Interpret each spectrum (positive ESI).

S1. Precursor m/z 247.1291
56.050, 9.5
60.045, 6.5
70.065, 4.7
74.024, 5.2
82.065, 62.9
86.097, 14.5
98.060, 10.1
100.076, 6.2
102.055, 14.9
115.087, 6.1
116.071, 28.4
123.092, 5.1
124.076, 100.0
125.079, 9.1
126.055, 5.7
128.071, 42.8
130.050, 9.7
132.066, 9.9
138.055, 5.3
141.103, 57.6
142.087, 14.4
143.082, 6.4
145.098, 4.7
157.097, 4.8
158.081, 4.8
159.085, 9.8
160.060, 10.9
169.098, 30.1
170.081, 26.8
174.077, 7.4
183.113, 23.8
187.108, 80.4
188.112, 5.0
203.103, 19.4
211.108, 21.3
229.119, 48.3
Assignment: Likely formula C10H18N2O5 ([M+H]+, ion C10H19N2O5+). Class: Carboxylic acids and derivatives. Retention time: 0.9 min.
Annotated peaks: 56.050 C3H6N+; 60.045 C2H6NO+; 70.065 C4H8N+; 74.024 C2H4NO2+; 82.065 C5H8N+; 86.097 C5H12N+; 98.060 C5H8NO+; 100.076 C5H10NO+; 102.055 C4H8NO2+; 115.087 C5H11N2O+; 116.071 C5H10NO2+; 123.092 C7H11N2+; 124.076 C7H10NO+; 126.055 C6H8NO2+; 128.071 C6H10NO2+; 130.050 C5H8NO3+; 132.066 C5H10NO3+; 138.055 C7H8NO2+; 141.103 C7H13N2O+; 142.087 C7H12NO2+; 143.082 C6H11N2O2+; 145.098 C6H13N2O2+; 157.097 C7H13N2O2+ (C3H6O3 lost); 158.081 C7H12NO3+ (C3H7NO2 lost); 160.060 C6H10NO4+ (C4H9NO lost); 169.098 C8H13N2O2+ (C2H6O3 lost); 170.081 C8H12NO3+ (C2H7NO2 lost); 174.077 C7H12NO4+ (C3H7NO lost); 183.113 C9H15N2O2+ (CH2O2 + H2O lost); 187.108 C8H15N2O3+ (C2H4O2 lost); 203.103 C8H15N2O4+ (C2H4O lost); 211.108 C10H15N2O3+ (2 H2O lost); 229.119 C10H17N2O4+ (H2O lost)
Chance of each structure for C10H18N2O5 [M+H]+: CC(=O)NCC(O)CCC(NC(C)=O)C(=O)O (in silico) (0.13); not listed (0.87)

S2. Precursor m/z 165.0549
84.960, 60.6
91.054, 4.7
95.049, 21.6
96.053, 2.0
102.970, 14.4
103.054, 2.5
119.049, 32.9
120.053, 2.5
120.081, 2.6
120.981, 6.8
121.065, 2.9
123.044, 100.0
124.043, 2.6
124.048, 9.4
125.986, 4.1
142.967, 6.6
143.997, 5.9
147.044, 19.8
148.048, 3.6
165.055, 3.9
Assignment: The ion is C9H9O3+. Retention time: 1.0 min.
Annotated peaks: 91.054 C7H7+ (C2H2O3 lost); 95.049 C6H7O+ (C3H2O2 lost); 119.049 C8H7O+ (CH2O2 lost); 123.044 C7H7O2+ (C2H2O lost); 147.044 C9H7O2+ (H2O lost); 165.055 C9H9O3+ precursor

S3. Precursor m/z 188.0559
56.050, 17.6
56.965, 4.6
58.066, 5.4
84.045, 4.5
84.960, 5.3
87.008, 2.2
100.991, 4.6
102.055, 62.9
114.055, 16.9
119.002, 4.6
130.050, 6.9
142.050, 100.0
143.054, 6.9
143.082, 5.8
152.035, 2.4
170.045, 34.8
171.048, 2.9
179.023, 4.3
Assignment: The ion is C7H10NO5+. Class: Carboxylic acids and derivatives. Retention time: 1.0 min.
Annotated peaks: 56.050 C3H6N+; 58.066 C3H8N+; 84.045 C4H6NO+; 102.055 C4H8NO2+ (C3H2O3 lost); 114.055 C5H8NO2+ (C2H2O3 lost); 130.050 C5H8NO3+ (C2H2O2 lost); 142.050 C6H8NO3+ (CH2O2 lost); 170.045 C7H8NO4+ (H2O lost)
Chance of each structure for C7H9NO5 [M+H]+: Macpca, O=C(O)CC(=O)NC1(C(=O)O)CC1 (0.25); not listed (0.75)

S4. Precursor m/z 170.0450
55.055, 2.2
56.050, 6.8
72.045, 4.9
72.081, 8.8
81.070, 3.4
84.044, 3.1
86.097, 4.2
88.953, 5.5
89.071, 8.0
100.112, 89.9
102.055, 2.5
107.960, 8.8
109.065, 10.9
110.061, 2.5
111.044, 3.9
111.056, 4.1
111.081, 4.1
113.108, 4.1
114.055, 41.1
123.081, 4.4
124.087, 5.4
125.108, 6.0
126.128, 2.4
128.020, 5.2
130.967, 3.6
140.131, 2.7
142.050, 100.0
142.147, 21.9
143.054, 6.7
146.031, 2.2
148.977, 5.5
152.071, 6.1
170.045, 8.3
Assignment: The ion is C7H8NO4+. This ion alone may not settle the call. Retention time: 1.0 min.
Annotated peaks: 56.050 C3H6N+; 72.045 C3H6NO+ (C4H2O3 lost); 114.055 C5H8NO2+ (C2O2 lost); 142.050 C6H8NO3+ (CO lost); 170.045 C7H8NO4+ precursor

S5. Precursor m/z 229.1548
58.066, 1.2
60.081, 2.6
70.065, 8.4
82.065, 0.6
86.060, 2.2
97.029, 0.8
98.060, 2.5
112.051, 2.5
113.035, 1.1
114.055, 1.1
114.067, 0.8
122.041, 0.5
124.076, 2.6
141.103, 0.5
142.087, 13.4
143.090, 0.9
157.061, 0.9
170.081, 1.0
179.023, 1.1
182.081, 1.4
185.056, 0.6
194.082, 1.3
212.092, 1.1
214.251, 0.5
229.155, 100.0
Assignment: The ion is C11H21N2O3+. Class: Carboxylic acids and derivatives. Retention time: 1.0 min.
Annotated peaks: 58.066 C3H8N+; 60.081 C3H10N+; 70.065 C4H8N+; 82.065 C5H8N+; 86.060 C4H8NO+; 97.029 C5H5O2+; 98.060 C5H8NO+; 113.035 C4H5N2O2+; 114.055 C5H8NO2+; 124.076 C7H10NO+; 142.087 C7H12NO2+ (C4H9NO lost); 157.061 C6H9N2O3+ (C5H12 lost); 170.081 C8H12NO3+ (C3H9N lost); 229.155 C11H21N2O3+ precursor
Chance of each structure for C11H20N2O3 [M]+: Tmap, CC(C(=O)N1CCCC1C(=O)[O-])[N+](C)(C)C (0.27); not listed (0.73)

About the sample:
Organism: Rattus norvegicus
MS platform: Q Exactive
Time: baseline
Sex: female
Title: Nicotine Feeding Response Metabolomics
Repository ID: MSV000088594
